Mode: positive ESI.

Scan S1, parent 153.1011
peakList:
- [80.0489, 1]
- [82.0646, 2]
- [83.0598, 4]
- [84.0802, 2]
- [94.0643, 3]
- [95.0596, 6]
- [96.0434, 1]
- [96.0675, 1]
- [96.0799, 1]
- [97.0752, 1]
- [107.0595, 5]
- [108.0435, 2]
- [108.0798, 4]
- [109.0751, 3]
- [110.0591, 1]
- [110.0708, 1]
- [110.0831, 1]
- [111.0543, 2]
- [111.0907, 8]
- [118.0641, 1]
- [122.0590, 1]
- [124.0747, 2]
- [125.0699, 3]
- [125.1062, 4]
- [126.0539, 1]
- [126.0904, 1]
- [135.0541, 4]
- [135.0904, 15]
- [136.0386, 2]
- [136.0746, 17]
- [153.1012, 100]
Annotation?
Tentative composition C8H13N2O+. (p = 0.82). It comes off at 0.4 min.
Peaks:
- m/z 80.0489 C5H6N+ (loss of C3H7NO)
- m/z 82.0646 C5H8N+ (loss of C3H5NO)
- m/z 83.0598 C4H7N2+ (loss of C4H6O)
- m/z 84.0802 C5H10N+ (loss of C3H3NO)
- m/z 94.0643 C6H8N+ (loss of C2H5NO)
- m/z 95.0596 C5H7N2+ (loss of C3H6O)
- m/z 96.0799 C6H10N+ (loss of C2H3NO)
- m/z 97.0752 C5H9N2+ (loss of C3H4O)
- m/z 107.0595 C6H7N2+ (loss of C2H6O)
- m/z 108.0435 C6H6NO+ (loss of C2H7N)
- m/z 108.0798 C7H10N+ (loss of CH3NO)
- m/z 109.0751 C6H9N2+ (loss of C2H4O)
- m/z 110.0591 C6H8NO+ (loss of C2H5N)
- m/z 111.0543 C5H7N2O+ (loss of C3H6)
- m/z 111.0907 C6H11N2+ (loss of C2H2O)
- m/z 118.0641 C8H8N+ (loss of H2O + NH3)
- m/z 124.0747 C7H10NO+ (loss of CH3N)
- m/z 125.0699 C6H9N2O+ (loss of C2H4)
- m/z 125.1062 C7H13N2+ (loss of CO)
- m/z 135.0904 C8H11N2+ (loss of H2O)
- m/z 136.0746 C8H10NO+ (loss of NH3)
- m/z 153.1012 precursor

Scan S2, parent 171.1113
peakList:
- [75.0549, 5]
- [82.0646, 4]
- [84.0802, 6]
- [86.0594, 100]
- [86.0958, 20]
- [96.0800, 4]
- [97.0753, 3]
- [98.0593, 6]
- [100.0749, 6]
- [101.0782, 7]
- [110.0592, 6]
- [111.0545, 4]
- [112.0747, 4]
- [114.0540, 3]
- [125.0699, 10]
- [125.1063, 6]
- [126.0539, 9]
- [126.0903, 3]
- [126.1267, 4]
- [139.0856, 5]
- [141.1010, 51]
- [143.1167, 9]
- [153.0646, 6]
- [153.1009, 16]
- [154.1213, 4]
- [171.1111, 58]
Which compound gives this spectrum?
Ion formula C8H15N2O2+; adduct and structure open. (p = 0.98). It comes off at 0.4 min.
Peaks:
- m/z 75.0549 C2H7N2O+ (loss of C6H8O)
- m/z 84.0802 C5H10N+ (loss of C3H5NO2)
- m/z 86.0594 C4H8NO+ (loss of C4H7NO)
- m/z 86.0958 C5H12N+ (loss of C3H3NO2)
- m/z 98.0593 C5H8NO+ (loss of C3H7NO)
- m/z 100.0749 C5H10NO+ (loss of C3H5NO)
- m/z 110.0592 C6H8NO+ (loss of C2H7NO)
- m/z 111.0545 C5H7N2O+ (loss of C3H8O)
- m/z 112.0747 C6H10NO+ (loss of C2H5NO)
- m/z 125.0699 C6H9N2O+ (loss of C2H6O)
- m/z 125.1063 C7H13N2+ (loss of CH2O2)
- m/z 126.0539 C6H8NO2+ (loss of C2H7N)
- m/z 139.0856 C7H11N2O+ (loss of CH4O)
- m/z 141.1010 C7H13N2O+ (loss of CH2O)
- m/z 143.1167 C7H15N2O+ (loss of CO)
- m/z 153.1009 C8H13N2O+ (loss of H2O)
- m/z 171.1111 precursor

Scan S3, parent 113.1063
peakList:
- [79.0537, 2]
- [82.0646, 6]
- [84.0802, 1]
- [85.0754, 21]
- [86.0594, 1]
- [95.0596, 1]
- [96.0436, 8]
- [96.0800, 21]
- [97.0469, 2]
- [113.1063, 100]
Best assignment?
Ion C6H13N2+, likely [M+H]+ of C6H12N2; structure open. (p = 0.92). It comes off at 0.4 min.
Peaks:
- m/z 82.0646 C5H8N+ (loss of CH5N)
- m/z 85.0754 C4H9N2+ (loss of C2H4)
- m/z 96.0800 C6H10N+ (loss of NH3)
- m/z 113.1063 precursor

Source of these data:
Species: Homo sapiens
MS platform: Q Exactive
Study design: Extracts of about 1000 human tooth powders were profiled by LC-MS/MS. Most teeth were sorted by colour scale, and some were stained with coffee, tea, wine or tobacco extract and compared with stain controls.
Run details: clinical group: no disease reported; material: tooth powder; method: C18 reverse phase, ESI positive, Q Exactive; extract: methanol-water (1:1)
Title: phase2 1000 teeth
